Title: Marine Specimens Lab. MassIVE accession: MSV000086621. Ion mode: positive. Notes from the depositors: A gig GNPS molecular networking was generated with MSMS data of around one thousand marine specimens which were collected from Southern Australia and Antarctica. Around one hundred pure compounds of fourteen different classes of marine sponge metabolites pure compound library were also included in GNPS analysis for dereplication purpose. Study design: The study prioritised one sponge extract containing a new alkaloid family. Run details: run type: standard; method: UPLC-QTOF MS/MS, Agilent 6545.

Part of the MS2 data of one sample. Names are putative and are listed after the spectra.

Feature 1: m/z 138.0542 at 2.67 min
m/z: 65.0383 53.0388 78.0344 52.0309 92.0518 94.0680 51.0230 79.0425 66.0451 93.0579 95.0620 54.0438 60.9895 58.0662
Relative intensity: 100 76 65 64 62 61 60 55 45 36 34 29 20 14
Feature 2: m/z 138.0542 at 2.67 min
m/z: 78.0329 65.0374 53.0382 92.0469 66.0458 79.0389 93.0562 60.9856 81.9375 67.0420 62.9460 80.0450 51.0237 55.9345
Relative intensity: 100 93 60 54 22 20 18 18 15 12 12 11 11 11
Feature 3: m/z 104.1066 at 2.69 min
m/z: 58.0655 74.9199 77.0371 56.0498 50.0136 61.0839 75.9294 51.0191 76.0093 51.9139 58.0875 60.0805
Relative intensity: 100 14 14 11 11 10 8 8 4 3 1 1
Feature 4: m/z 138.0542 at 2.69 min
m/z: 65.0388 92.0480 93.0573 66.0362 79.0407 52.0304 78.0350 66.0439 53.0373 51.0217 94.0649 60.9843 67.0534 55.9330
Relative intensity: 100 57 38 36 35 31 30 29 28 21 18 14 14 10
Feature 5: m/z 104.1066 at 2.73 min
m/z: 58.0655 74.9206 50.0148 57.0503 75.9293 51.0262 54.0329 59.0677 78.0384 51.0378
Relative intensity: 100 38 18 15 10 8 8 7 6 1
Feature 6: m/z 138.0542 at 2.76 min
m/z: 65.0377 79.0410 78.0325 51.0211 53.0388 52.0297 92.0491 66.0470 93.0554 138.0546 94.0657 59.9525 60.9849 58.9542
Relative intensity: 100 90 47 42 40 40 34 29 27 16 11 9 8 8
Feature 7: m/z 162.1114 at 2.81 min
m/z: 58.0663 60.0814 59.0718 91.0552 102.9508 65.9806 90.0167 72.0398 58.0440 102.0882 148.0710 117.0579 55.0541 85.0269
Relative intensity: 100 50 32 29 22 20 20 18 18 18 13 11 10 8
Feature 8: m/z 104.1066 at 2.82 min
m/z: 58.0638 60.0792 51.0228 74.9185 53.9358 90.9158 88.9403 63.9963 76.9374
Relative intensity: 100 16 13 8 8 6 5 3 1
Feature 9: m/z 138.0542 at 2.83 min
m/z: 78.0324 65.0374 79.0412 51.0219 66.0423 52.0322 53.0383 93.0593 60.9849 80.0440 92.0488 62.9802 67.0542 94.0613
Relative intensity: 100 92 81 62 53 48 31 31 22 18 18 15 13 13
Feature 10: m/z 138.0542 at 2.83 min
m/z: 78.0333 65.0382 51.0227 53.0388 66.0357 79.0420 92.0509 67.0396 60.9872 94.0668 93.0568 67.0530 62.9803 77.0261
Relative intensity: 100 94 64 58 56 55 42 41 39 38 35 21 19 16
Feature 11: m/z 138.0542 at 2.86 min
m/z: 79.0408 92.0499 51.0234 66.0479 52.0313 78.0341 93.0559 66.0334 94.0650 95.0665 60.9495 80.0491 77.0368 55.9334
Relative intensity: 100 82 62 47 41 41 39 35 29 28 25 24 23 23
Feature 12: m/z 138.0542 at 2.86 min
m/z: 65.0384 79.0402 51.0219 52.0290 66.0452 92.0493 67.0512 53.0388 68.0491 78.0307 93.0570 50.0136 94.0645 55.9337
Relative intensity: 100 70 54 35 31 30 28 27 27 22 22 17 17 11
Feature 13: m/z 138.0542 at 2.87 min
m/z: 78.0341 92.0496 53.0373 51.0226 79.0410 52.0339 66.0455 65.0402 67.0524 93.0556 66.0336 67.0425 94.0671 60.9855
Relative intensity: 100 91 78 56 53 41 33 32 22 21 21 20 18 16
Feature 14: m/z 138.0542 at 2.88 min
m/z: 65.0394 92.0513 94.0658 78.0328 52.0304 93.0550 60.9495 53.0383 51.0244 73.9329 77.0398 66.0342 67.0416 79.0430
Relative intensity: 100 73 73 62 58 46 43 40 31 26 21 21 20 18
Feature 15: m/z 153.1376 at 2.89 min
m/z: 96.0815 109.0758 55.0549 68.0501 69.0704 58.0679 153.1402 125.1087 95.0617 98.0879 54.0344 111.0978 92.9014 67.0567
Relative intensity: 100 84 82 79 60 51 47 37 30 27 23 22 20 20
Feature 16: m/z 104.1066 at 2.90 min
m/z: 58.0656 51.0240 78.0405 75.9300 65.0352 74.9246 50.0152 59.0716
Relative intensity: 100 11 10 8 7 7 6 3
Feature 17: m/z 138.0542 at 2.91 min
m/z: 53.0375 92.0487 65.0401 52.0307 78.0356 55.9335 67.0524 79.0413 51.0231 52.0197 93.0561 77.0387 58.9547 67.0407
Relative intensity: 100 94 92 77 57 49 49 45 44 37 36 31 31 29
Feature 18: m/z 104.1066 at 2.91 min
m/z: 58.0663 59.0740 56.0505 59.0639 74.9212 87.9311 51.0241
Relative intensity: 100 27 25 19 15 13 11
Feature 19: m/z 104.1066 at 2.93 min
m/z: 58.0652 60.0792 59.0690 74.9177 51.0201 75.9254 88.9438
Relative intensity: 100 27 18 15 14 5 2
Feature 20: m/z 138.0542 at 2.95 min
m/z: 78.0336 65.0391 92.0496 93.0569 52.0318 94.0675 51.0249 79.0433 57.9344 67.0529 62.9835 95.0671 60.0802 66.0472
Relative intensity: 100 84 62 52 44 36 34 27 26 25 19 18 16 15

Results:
1 (138.0542): Composition C7H8NO2+; not identified further. Likely class: Pyridines and derivatives.
2 (138.0542): Main product ions: 78.0329 C5H4N+, 65.0374 C5H5+. Composition C7H8NO2+; not identified further. Likely class: Pyridines and derivatives.
3 (104.1066): Main product ions: 58.0655 C3H8N+, 56.0498 C3H6N+. Composition C5H14NO+; not identified further. Likely class: Organonitrogen compounds.
4 (138.0542): Composition C7H8NO2+; not identified further.
5 (104.1066): Composition C5H14NO+; not identified further.
6 (138.0542): Composition C7H8NO2+; not identified further. Likely class: Pyridines and derivatives.
7 (162.1114): Composition C7H16NO3+; not identified further.
8 (104.1066): Main product ions: 60.0792 C3H10N+, 58.0638 C3H8N+. Composition C5H14NO+; not identified further.
9 (138.0542): Peaks explained: 78.0324 C5H4N+, 65.0374 C5H5+. Composition C7H8NO2+; not identified further.
10 (138.0542): Composition C7H8NO2+; not identified further.
11 (138.0542): Fragments: 94.0650 C6H8N+, 92.0499 C6H6N+, 80.0491 C5H6N+, 78.0341 C5H4N+, 66.0334 C4H4N+, 51.0234 C4H3+. Composition C7H8NO2+; not identified further. Likely class: Pyridines and derivatives.
12 (138.0542): Composition C7H8NO2+; not identified further. Likely class: Pyridines and derivatives.
13 (138.0542): Composition C7H8NO2+; not identified further. Likely class: Pyridines and derivatives.
14 (138.0542): Composition C7H8NO2+; not identified further. Likely class: Pyridines and derivatives.
15 (153.1376): Composition C9H17N2+; not identified further.
16 (104.1066): Composition C5H14NO+; not identified further.
17 (138.0542): Fragments: 92.0487 C6H6N+, 53.0375 C4H5+. Composition C7H8NO2+; not identified further. Likely class: Pyridines and derivatives.
18 (104.1066): Composition C5H14NO+; not identified further. Likely class: Organonitrogen compounds.
19 (104.1066): Fragments: 60.0792 C3H10N+, 58.0652 C3H8N+. Composition C5H14NO+; not identified further. Likely class: Organonitrogen compounds.
20 (138.0542): Composition C7H8NO2+; not identified further. Likely class: Pyridines and derivatives.
